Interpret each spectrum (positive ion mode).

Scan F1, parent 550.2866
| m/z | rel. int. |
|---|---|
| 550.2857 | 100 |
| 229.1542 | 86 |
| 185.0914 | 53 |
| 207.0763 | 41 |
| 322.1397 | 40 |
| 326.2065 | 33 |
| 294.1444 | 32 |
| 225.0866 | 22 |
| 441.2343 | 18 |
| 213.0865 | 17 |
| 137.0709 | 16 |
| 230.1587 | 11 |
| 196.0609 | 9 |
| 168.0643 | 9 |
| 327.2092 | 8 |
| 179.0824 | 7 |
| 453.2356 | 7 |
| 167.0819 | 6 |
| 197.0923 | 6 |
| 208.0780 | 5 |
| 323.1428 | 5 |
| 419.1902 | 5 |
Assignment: Ion C26H40N5O8+, likely [M+H]+ of C26H39N5O8; structure open. tR 187 s.
Assigned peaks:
- 550.2857 C26H40N5O8+ (precursor)
- 441.2343 C20H33N4O7+
- 419.1902 C20H27N4O6+
- 326.2065 C16H28N3O4+
- 322.1397 C15H20N3O5+
- 294.1444 C14H20N3O4+
- 229.1542 C11H21N2O3+
- 225.0866 C10H13N2O4+
- 213.0865 C9H13N2O4+
- 207.0763 C10H11N2O3+
- 197.0923 C9H13N2O3+
- 185.0914 C8H13N2O3+
- 168.0643 C8H10NO3+
- 167.0819 C8H11N2O2+
- 137.0709 C7H9N2O+

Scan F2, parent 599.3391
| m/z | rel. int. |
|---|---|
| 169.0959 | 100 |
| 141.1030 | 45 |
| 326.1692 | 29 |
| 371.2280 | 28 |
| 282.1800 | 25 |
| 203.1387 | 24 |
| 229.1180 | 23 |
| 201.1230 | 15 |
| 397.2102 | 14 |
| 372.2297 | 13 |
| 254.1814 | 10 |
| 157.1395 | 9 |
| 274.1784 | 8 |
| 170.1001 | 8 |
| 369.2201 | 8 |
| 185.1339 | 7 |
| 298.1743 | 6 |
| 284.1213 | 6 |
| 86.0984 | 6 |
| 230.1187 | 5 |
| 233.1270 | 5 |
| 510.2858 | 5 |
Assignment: Ion C27H47N6O9+, likely [M+H]+ of C27H46N6O9; structure open. Class: Polypeptides. tR 198 s.
Assigned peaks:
- 397.2102 C20H31NO7+•
- 282.1800 C14H24N3O3+
- 254.1814 C8H24N5O4+
- 229.1180 C10H17N2O4+
- 203.1387 C9H19N2O3+
- 201.1230 C9H17N2O3+

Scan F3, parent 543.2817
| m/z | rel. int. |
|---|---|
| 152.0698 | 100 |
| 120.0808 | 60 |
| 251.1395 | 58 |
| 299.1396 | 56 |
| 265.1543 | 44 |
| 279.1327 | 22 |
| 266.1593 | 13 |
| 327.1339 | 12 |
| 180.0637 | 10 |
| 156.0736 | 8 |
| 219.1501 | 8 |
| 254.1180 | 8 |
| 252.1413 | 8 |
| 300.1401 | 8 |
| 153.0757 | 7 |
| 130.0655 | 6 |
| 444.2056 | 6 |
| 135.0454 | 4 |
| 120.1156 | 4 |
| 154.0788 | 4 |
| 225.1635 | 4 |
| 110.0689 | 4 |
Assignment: Ion C28H39N4O7+, likely [M+H]+ of C28H38N4O7; structure open. Class: Polypeptides. tR 234 s.
Assigned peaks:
- 327.1339 C18H19N2O4+
- 299.1396 C17H19N2O3+
- 279.1327 C14H19N2O4+
- 265.1543 C14H21N2O3+
- 254.1180 C16H16NO2+
- 251.1395 C13H19N2O3+
- 152.0698 C8H10NO2+
- 130.0655 C9H8N+
- 120.0808 C8H10N+

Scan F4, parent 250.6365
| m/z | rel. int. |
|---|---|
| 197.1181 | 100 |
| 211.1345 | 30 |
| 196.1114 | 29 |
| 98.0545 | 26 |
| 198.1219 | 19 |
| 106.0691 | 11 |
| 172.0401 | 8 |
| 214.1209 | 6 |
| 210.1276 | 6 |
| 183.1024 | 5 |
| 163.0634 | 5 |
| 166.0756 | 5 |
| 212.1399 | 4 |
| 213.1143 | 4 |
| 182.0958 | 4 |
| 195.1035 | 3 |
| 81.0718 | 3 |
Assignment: Unassigned. tR 290 s.

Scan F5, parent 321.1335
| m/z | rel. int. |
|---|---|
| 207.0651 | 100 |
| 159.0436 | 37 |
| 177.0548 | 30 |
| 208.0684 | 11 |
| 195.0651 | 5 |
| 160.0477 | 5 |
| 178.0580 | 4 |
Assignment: [M+H]+, C17H20O6, COc1c(C)c2c(c(O)c1CC=C(C)CCC(=O)O)C(=O)OC2, mycophenolic acid [level 2]. tR 292 s.
Assigned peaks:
- 207.0651 C11H11O4+
- 195.0651 C10H11O4+
- 177.0548 C10H9O3+
- 159.0436 C10H7O2+

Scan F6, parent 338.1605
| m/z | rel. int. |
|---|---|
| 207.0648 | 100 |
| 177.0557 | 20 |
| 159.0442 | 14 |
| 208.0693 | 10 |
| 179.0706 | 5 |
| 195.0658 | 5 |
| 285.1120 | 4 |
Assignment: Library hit: mycophenolic acid; C17H20O6; [M+NH4]+; COc1c(C)c2c(c(O)c1CC=C(C)CCC(=O)O)C(=O)OC2. Regioisomers cannot be ruled out by MS2. tR 293 s.
Assigned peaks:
- 285.1120 C17H17O4+ (loss of 2 H2O + NH3)
- 207.0648 C11H11O4+
- 195.0658 C10H11O4+
- 159.0442 C10H7O2+

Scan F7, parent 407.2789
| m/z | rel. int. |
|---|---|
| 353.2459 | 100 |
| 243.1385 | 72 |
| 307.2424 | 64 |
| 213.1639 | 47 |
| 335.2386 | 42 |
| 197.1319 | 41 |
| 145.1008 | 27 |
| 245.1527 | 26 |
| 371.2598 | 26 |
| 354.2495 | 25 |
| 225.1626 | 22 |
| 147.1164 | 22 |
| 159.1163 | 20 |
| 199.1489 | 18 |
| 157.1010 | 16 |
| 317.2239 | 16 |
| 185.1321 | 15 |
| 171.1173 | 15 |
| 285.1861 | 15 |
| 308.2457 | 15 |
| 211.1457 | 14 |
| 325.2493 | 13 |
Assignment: [M+H]+, C24H38O5, CC(CCC(=O)O)C1CCC2C3C(O)CC4CC(O)CCC4(C)C3CC(=O)C12C, 3-alpha-7-beta-12-keto [level 2]. tR 294 s.
Assigned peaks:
- 353.2459 C24H33O2+ (loss of 3 H2O)
- 307.2424 C23H31+
- 245.1527 C16H21O2+
- 213.1639 C16H21+
- 197.1319 C15H17+
- 185.1321 C14H17+
- 171.1173 C13H15+
- 159.1163 C12H15+
- 157.1010 C12H13+
- 147.1164 C11H15+
- 145.1008 C11H13+

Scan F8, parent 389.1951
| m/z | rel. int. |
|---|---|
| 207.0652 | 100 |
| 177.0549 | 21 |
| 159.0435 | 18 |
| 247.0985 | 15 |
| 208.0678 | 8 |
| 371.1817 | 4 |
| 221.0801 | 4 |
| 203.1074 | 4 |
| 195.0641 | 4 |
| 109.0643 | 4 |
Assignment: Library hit: 10-(4-hydroxy-6-methoxy-7-methyl-3-oxo-1H-2-benzofuran-5-yl)-4,8-dimethyldeca-4,8-dienoic acid; C22H28O6; [M+H]+; CC(=CCCC(C)=CCc1c(O)c2c(c(C)c1OC)COC2=O)CCC(=O)O. Stereochemistry is not determined. tR 367 s.
Assigned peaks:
- 221.0801 C12H13O4+
- 207.0652 C11H11O4+
- 195.0641 C10H11O4+
- 177.0549 C10H9O3+
- 159.0435 C10H7O2+
- 109.0643 C7H9O+

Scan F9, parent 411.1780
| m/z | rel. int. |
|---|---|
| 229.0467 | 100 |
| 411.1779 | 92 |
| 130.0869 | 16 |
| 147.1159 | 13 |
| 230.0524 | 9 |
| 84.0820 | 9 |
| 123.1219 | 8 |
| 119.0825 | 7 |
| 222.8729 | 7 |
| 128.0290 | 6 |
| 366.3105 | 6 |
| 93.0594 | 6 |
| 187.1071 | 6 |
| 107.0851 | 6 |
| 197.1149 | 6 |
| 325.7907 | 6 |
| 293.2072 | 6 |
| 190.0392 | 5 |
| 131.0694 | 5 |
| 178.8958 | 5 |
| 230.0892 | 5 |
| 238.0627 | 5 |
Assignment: Ion C22H28NaO6+, likely [M+Na]+ of C22H28O6; structure open. tR 368 s.
Assigned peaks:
- 411.1779 C22H28NaO6+ (precursor)
- 229.0467 C11H10NaO4+
- 197.1149 C9H18NaO3+
- 147.1159 C11H15+
- 131.0694 C6H11O3+
- 107.0851 C8H11+
Candidates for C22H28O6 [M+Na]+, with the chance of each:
- COc1c(C)c2c(c(O)c1CC=C(C)CCC=C(C)CCC(=O)O)C(=O)OC2 (0.30)
- COc1c(C)c2c(c(O)c1CC=C(C)CCCC(C)=CCC(=O)O)C(=O)OC2 (0.08)
- CCOC(=O)C1CCCC1C(C)=CCc1c(O)c2c(c(C)c1OC)COC2=O (0.07)
- CCOC(=O)C(C)C1CCCC1=CCc1c(O)c2c(c(C)c1OC)COC2=O (0.05)
- CCOC(=O)C1(C(C)=CCc2c(O)c3c(c(C)c2OC)COC3=O)CCCC1 (0.04)
- other (0.46)

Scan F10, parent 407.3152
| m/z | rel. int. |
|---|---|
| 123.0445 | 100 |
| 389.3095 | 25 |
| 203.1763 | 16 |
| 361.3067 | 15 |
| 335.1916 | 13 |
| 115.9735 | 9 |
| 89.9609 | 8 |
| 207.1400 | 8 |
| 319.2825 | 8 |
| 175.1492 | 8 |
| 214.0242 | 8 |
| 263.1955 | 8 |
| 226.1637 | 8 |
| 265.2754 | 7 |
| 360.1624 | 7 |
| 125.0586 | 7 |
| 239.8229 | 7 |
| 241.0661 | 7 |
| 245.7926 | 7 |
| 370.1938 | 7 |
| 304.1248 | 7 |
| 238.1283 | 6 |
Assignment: Composition C25H43O4+; not identified further. tR 456 s.
Assigned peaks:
- 319.2825 C18H39O4+ (loss of C7H4)
- 125.0586 C7H9O2+
- 123.0445 C7H7O2+

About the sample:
Organism: Mus musculus
Acquired on: impact
Study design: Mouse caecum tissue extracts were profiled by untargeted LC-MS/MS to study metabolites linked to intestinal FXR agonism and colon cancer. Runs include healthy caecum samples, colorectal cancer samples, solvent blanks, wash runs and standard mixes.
Sample: extract: methanol-water (1:1); material: caecum tissue; method: C18 RP-UHPLC, Bruker Maxis Impact, positive ESI; health: healthy
Project: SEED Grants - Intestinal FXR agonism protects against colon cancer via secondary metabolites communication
